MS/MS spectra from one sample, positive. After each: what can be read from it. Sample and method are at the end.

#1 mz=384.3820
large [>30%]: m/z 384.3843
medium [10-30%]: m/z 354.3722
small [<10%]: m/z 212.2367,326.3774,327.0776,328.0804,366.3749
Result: The ion is C24H50NO2+. RT = 49.9 min.
Peak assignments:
  212.2367: C14H30N+ loss of C10H20O2
  326.3774: C22H48N+ loss of C2H2O2
  354.3722: C23H48NO+ loss of CH2O
  384.3843: precursor

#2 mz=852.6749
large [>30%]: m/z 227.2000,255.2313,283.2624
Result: Likely formula C46H90O12 ([M+NH4]+, ion C46H94NO12+). Class: Glycerolipids. RT = 51.3 min.
Structure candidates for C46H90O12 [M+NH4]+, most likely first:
  CCCCCCCCCCCCCCCC(=O)OCCOCCOCCOCCOCCOCCOCCOCCOCCOC(=O)CCCCCCCCCCC (48%)
  CCCCCCCCCCCCCC(=O)OCCOCCOCCOCCOCCOCCOCCOCCOCCOC(=O)CCCCCCCCCCCCC (in silico) (6%)
  not listed (46%)
Peak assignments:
  227.2000: C14H27O2+
  255.2313: C16H31O2+
  283.2624: C18H35O2+

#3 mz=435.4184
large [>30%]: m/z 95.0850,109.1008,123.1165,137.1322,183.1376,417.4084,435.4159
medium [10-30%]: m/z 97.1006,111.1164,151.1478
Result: The ion is C29H55O2+. RT = 52.3 min.
Peak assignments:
  95.0850: C7H11+
  97.1006: C7H13+
  109.1008: C8H13+
  111.1164: C8H15+
  123.1165: C9H15+
  137.1322: C10H17+
  151.1478: C11H19+
  183.1376: C11H19O2+
  417.4084: C29H53O+ loss of H2O
  435.4159: precursor

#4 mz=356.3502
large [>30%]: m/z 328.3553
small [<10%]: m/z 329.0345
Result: The ion is C22H46NO2+. RT = 53.2 min.
Peak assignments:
  328.3553: C21H46NO+ loss of CO

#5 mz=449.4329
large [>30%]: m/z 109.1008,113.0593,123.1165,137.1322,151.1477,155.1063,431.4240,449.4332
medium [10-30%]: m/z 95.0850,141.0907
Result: Level 4: C30H57O2+. RT = 54.0 min.
Peak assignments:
  95.0850: C7H11+
  109.1008: C8H13+
  113.0593: C6H9O2+
  123.1165: C9H15+
  137.1322: C10H17+
  141.0907: C8H13O2+
  151.1477: C11H19+
  155.1063: C9H15O2+
  431.4240: C30H55O+ loss of H2O
  449.4332: precursor

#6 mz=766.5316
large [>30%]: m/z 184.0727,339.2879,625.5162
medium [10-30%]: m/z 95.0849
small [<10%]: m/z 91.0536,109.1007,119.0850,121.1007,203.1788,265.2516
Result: The ion is C43H77NO8P+. Class: Glycerophospholipids. RT = 54.1 min.
Peak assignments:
  91.0536: C7H7+
  95.0849: C7H11+
  109.1007: C8H13+
  119.0850: C9H11+
  121.1007: C9H13+
  184.0727: C5H15NO4P+
  203.1788: C15H23+
  265.2516: C18H33O+
  339.2879: C21H39O3+
  625.5162: C41H69O4+ loss of C2H8NO4P

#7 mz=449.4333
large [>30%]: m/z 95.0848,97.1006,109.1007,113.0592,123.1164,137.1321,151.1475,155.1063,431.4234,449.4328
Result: Formula only (level 4): ion C30H57O2+; adduct uncertain. RT = 55.0 min.
Peak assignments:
  95.0848: C7H11+
  97.1006: C7H13+
  109.1007: C8H13+
  113.0592: C6H9O2+
  123.1164: C9H15+
  137.1321: C10H17+
  151.1475: C11H19+
  155.1063: C9H15O2+
  431.4234: C30H55O+ loss of H2O
  449.4328: precursor

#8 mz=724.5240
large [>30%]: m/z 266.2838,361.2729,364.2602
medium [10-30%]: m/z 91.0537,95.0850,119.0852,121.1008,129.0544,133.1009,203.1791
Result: The ion is C41H75NO7P+. Class: Glycerophospholipids. RT = 55.5 min.
Peak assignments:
  91.0537: C7H7+
  95.0850: C7H11+
  119.0852: C9H11+
  121.1008: C9H13+
  129.0544: C6H9O3+
  133.1009: C10H13+
  203.1791: C15H23+
  266.2838: C18H36N+
  361.2729: C23H37O3+
  364.2602: C18H39NO4P+

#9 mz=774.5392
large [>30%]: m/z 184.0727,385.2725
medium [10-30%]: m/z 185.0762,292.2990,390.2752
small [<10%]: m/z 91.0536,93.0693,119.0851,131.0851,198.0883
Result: The ion is C45H77NO7P+. Class: Glycerophospholipids. RT = 55.7 min.
Peak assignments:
  91.0536: C7H7+
  93.0693: C7H9+
  119.0851: C9H11+
  131.0851: C10H11+
  184.0727: C5H15NO4P+
  198.0883: C6H17NO4P+
  292.2990: C20H38N+
  385.2725: C25H37O3+
  390.2752: C20H41NO4P+

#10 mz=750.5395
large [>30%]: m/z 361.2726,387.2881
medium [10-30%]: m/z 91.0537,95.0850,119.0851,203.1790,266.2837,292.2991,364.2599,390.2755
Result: The ion is C43H77NO7P+. Class: Glycerophospholipids. RT = 56.0 min.
Peak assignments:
  91.0537: C7H7+
  95.0850: C7H11+
  119.0851: C9H11+
  203.1790: C15H23+
  266.2837: C18H36N+
  292.2991: C20H38N+
  361.2726: C23H37O3+
  364.2599: C18H39NO4P+
  387.2881: C25H39O3+
  390.2755: C20H41NO4P+

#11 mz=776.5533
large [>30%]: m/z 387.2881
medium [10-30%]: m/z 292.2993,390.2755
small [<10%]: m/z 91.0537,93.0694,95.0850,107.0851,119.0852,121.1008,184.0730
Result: The ion is C45H79NO7P+. Class: Glycerophospholipids. RT = 56.4 min.
Peak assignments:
  91.0537: C7H7+
  93.0694: C7H9+
  95.0850: C7H11+
  107.0851: C8H11+
  119.0852: C9H11+
  121.1008: C9H13+
  184.0730: C5H15NO4P+
  292.2993: C20H38N+
  387.2881: C25H39O3+
  390.2755: C20H41NO4P+

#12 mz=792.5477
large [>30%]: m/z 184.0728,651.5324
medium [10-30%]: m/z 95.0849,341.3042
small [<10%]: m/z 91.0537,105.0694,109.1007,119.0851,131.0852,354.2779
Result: The ion is C45H79NO8P+. RT = 56.7 min.
Peak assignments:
  91.0537: C7H7+
  95.0849: C7H11+
  105.0694: C8H9+
  109.1007: C8H13+
  119.0851: C9H11+
  131.0852: C10H11+
  184.0728: C5H15NO4P+
  341.3042: C21H41O3+
  354.2779: C24H36NO+
  651.5324: C43H71O4+ loss of C2H8NO4P

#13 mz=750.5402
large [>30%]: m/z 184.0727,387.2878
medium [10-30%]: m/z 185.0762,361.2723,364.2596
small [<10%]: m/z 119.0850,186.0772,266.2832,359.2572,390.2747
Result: The ion is C43H77NO7P+. Class: Glycerophospholipids. RT = 57.1 min.
Peak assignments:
  119.0850: C9H11+
  184.0727: C5H15NO4P+
  266.2832: C18H36N+
  359.2572: C23H35O3+
  361.2723: C23H37O3+
  364.2596: C18H39NO4P+
  387.2878: C25H39O3+
  390.2747: C20H41NO4P+

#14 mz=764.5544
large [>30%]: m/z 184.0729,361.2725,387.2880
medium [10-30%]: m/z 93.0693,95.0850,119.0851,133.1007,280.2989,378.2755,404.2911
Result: ether phosphatidylcholine; PC O-36:6; C44H78NO7P; [M+H]+. Sum composition; the individual chains are not resolved. RT = 57.6 min.
Peak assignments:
  93.0693: C7H9+
  95.0850: C7H11+
  119.0851: C9H11+
  133.1007: C10H13+
  184.0729: C5H15NO4P+
  280.2989: C19H38N+
  361.2725: C23H37O3+
  378.2755: C19H41NO4P+
  387.2880: C25H39O3+
  404.2911: C21H43NO4P+

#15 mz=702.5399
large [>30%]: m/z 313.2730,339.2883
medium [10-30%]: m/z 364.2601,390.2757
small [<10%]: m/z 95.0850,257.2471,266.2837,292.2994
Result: The ion is C39H77NO7P+. Class: Glycerophospholipids. RT = 58.1 min.
Peak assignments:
  95.0850: C7H11+
  257.2471: C16H33O2+
  266.2837: C18H36N+
  292.2994: C20H38N+
  313.2730: C19H37O3+
  339.2883: C21H39O3+
  364.2601: C18H39NO4P+
  390.2757: C20H41NO4P+

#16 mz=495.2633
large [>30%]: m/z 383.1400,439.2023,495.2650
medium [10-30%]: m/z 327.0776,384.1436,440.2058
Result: The ion is C30H40O4P+. Class: Organic phosphoric acids and derivatives. RT = 59.3 min.
Peak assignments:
  327.0776: C18H16O4P+ loss of C12H24
  383.1400: C22H24O4P+ loss of C8H16
  439.2023: C26H32O4P+ loss of C4H8
  495.2650: precursor

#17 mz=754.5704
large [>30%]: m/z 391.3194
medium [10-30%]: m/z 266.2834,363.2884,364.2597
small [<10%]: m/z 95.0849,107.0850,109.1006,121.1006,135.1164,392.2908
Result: The ion is C43H81NO7P+. Class: Glycerophospholipids. RT = 60.1 min.
Peak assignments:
  95.0849: C7H11+
  107.0850: C8H11+
  109.1006: C8H13+
  121.1006: C9H13+
  135.1164: C10H15+
  266.2834: C18H36N+
  363.2884: C23H39O3+
  364.2597: C18H39NO4P+
  391.3194: C25H43O3+
  392.2908: C20H43NO4P+

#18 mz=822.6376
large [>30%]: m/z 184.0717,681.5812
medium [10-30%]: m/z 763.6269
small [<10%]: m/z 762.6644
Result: Level 3: PC O-40:5 | C48H88NO7P | [M+H]+. Only the total of carbons and double bonds is known. RT = 60.1 min.
Peak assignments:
  184.0717: C5H15NO4P+
  681.5812: C45H77O4+ loss of C3H12NO3P

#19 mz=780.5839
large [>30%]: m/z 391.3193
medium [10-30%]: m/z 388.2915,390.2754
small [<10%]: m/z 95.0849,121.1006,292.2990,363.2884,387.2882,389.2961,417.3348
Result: Likely formula C45H82NO7P ([M+H]+, ion C45H83NO7P+). RT = 60.1 min.
Peak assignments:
  95.0849: C7H11+
  121.1006: C9H13+
  292.2990: C20H38N+
  363.2884: C23H39O3+
  387.2882: C25H39O3+
  390.2754: C20H41NO4P+
  391.3193: C25H43O3+
  417.3348: C27H45O3+

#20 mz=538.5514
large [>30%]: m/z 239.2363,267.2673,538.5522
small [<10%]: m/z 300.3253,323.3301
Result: The ion is C35H72NO2+. RT = 60.5 min.
Peak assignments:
  239.2363: C16H31O+
  267.2673: C18H35O+
  300.3253: C19H42NO+
  323.3301: C22H43O+
  538.5522: precursor

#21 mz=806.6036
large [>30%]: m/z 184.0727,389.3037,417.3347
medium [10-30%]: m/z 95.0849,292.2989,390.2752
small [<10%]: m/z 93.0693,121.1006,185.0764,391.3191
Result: The ion is C47H85NO7P+. RT = 60.8 min.
Peak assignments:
  93.0693: C7H9+
  95.0849: C7H11+
  121.1006: C9H13+
  184.0727: C5H15NO4P+
  292.2989: C20H38N+
  389.3037: C25H41O3+
  390.2752: C20H41NO4P+
  391.3191: C25H43O3+
  417.3347: C27H45O3+

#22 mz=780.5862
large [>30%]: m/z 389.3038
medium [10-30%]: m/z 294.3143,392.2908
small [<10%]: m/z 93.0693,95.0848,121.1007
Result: The ion is C45H83NO7P+. RT = 61.2 min.
Peak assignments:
  93.0693: C7H9+
  95.0848: C7H11+
  121.1007: C9H13+
  294.3143: C20H40N+
  389.3038: C25H41O3+
  392.2908: C20H43NO4P+

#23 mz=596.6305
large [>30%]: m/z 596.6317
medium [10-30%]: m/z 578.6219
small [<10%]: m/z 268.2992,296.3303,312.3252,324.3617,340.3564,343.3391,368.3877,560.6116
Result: Likely formula C39H81NO2 ([M+H]+, ion C39H82NO2+). RT = 61.3 min.
Peak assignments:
  268.2992: C18H38N+
  296.3303: C20H42N+
  312.3252: C20H42NO+
  324.3617: C22H46N+
  340.3564: C22H46NO+
  368.3877: C24H50NO+
  560.6116: C39H78N+ loss of 2 H2O
  578.6219: C39H80NO+ loss of H2O
  596.6317: precursor

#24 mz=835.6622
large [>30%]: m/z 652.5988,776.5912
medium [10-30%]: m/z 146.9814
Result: Lipid SM 42:2;O2 (C47H93N2O6P, [M+Na]+); chains and positions are not fixed. RT = 61.3 min.
Peak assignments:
  146.9814: C2H5NaO4P+
  776.5912: C44H84NNaO6P+ loss of C3H9N

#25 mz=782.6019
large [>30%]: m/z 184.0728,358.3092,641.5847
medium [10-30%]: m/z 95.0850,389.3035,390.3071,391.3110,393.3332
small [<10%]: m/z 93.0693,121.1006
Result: The ion is C45H85NO7P+. Class: Glycerophospholipids. RT = 61.6 min.
Peak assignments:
  93.0693: C7H9+
  95.0850: C7H11+
  121.1006: C9H13+
  184.0728: C5H15NO4P+
  358.3092: C24H40NO+
  389.3035: C25H41O3+
  393.3332: C25H45O3+
  641.5847: C43H77O3+ loss of C2H8NO4P

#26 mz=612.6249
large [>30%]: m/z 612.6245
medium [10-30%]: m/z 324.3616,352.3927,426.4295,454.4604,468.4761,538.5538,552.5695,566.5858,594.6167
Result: Formula C39H81NO3 ([M+H]+), rings plus double bonds: 0. No structure assigned. RT = 61.8 min.
Peak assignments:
  324.3616: C22H46N+
  352.3927: C24H50N+
  426.4295: C27H56NO2+ loss of C12H26O
  454.4604: C29H60NO2+ loss of C10H22O
  468.4761: C30H62NO2+ loss of C9H20O
  538.5538: C35H72NO2+ loss of C4H10O
  552.5695: C36H74NO2+ loss of C3H8O
  566.5858: C37H76NO2+ loss of C2H6O
  594.6167: C39H80NO2+ loss of H2O
  612.6245: precursor

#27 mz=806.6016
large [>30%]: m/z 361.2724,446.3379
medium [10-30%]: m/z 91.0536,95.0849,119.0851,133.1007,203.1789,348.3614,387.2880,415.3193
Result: The ion is C47H85NO7P+. RT = 61.8 min.
Peak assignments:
  91.0536: C7H7+
  95.0849: C7H11+
  119.0851: C9H11+
  133.1007: C10H13+
  203.1789: C15H23+
  348.3614: C24H46N+
  361.2724: C23H37O3+
  387.2880: C25H39O3+
  415.3193: C27H43O3+
  446.3379: C24H49NO4P+

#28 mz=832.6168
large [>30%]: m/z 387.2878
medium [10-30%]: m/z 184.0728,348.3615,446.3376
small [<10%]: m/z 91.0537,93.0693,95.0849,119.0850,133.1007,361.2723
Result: The ion is C49H87NO7P+. Class: Glycerophospholipids. RT = 62.0 min.
Peak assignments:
  91.0537: C7H7+
  93.0693: C7H9+
  95.0849: C7H11+
  119.0850: C9H11+
  133.1007: C10H13+
  184.0728: C5H15NO4P+
  348.3615: C24H46N+
  361.2723: C23H37O3+
  387.2878: C25H39O3+
  446.3376: C24H49NO4P+

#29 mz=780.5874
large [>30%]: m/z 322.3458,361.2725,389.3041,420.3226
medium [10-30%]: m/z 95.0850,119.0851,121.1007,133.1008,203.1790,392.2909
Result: The ion is C45H83NO7P+. RT = 62.2 min.
Peak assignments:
  95.0850: C7H11+
  119.0851: C9H11+
  121.1007: C9H13+
  133.1008: C10H13+
  203.1790: C15H23+
  322.3458: C22H44N+
  361.2725: C23H37O3+
  389.3041: C25H41O3+
  392.2909: C20H43NO4P+

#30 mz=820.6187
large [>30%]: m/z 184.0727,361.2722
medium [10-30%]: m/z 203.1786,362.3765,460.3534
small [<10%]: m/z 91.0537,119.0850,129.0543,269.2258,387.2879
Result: Level 3: PC O-40:6 | C48H86NO7P | [M+H]+. Only the total of carbons and double bonds is known. RT = 63.2 min.
Peak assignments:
  91.0537: C7H7+
  119.0850: C9H11+
  129.0543: C6H9O3+
  184.0727: C5H15NO4P+
  203.1786: C15H23+
  269.2258: C20H29+
  361.2722: C23H37O3+
  362.3765: C25H48N+
  387.2879: C25H39O3+
  460.3534: C25H51NO4P+

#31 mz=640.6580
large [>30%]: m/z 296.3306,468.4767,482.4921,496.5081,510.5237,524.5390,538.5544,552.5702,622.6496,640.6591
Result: Tentative composition C41H86NO3+. Another ion of the same compound would help confirm this. RT = 63.5 min.
Peak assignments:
  296.3306: C20H42N+
  468.4767: C30H62NO2+ loss of C11H24O
  482.4921: C31H64NO2+ loss of C10H22O
  496.5081: C32H66NO2+ loss of C9H20O
  510.5237: C33H68NO2+ loss of C8H18O
  524.5390: C34H70NO2+ loss of C7H16O
  538.5544: C35H72NO2+ loss of C6H14O
  552.5702: C36H74NO2+ loss of C5H12O
  622.6496: C41H84NO2+ loss of H2O
  640.6591: precursor

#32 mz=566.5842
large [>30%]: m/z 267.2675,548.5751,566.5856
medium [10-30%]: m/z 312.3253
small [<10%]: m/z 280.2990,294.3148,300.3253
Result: The ion is C37H76NO2+. RT = 63.6 min.
Peak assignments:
  267.2675: C18H35O+
  280.2990: C19H38N+
  294.3148: C20H40N+
  300.3253: C19H42NO+
  312.3253: C20H42NO+
  548.5751: C37H74NO+ loss of H2O
  566.5856: precursor

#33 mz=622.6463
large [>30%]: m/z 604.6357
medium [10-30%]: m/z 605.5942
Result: The ion is C41H84NO2+. RT = 63.6 min.
Peak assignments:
  604.6357: C41H82NO+ loss of H2O

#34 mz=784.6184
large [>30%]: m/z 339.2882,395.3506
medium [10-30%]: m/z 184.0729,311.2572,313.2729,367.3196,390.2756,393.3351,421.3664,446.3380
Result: The ion is C45H87NO7P+. Class: Glycerophospholipids. RT = 63.9 min.
Peak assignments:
  184.0729: C5H15NO4P+
  311.2572: C19H35O3+
  313.2729: C19H37O3+
  339.2882: C21H39O3+
  367.3196: C23H43O3+
  390.2756: C20H41NO4P+
  393.3351: C25H45O3+
  395.3506: C25H47O3+
  421.3664: C27H49O3+
  446.3380: C24H49NO4P+

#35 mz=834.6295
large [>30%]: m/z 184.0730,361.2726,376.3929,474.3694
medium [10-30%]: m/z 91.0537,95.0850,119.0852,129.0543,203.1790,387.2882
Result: The ion is C49H89NO7P+. Class: Glycerophospholipids. RT = 64.6 min.
Peak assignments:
  91.0537: C7H7+
  95.0850: C7H11+
  119.0852: C9H11+
  129.0543: C6H9O3+
  184.0730: C5H15NO4P+
  203.1790: C15H23+
  361.2726: C23H37O3+
  376.3929: C26H50N+
  387.2882: C25H39O3+
  474.3694: C26H53NO4P+

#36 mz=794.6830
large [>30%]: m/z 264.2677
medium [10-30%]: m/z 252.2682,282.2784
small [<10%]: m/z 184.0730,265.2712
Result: Likely formula C48H93NO8 ([M+H-H2O]+, ion C48H92NO7+). Class: Sphingolipids. RT = 64.6 min.
Peak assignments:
  252.2682: C17H34N+
  264.2677: C18H34N+
  282.2784: C18H36NO+

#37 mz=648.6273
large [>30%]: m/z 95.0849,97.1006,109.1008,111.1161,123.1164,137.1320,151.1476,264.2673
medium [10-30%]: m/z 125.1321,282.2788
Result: [M+H]+ of Cer 18:1;O2/24:1, C42H81NO3 (rule-based lipid annotation). RT = 64.7 min.
Peak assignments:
  95.0849: C7H11+
  97.1006: C7H13+
  109.1008: C8H13+
  111.1161: C8H15+
  123.1164: C9H15+
  125.1321: C9H17+
  137.1320: C10H17+
  151.1476: C11H19+
  264.2673: C18H34N+
  282.2788: C18H36NO+

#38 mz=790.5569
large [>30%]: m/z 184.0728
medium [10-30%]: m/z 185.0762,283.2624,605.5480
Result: Likely formula C42H80NO10P ([M+H]+, ion C42H81NO10P+). Class: Glycerophospholipids. RT = 64.7 min.
Peak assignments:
  184.0728: C5H15NO4P+
  283.2624: C18H35O2+
  605.5480: C39H73O4+ loss of C3H8NO6P

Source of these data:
Source: Homo sapiens
MS platform: LTQ Orbitrap Velos
Method: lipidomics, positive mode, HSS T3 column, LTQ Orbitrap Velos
Extract: MPLEx chloroform phase (lipids)
Material: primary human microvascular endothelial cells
Treatment: mock infection
Time: 36 h
Study: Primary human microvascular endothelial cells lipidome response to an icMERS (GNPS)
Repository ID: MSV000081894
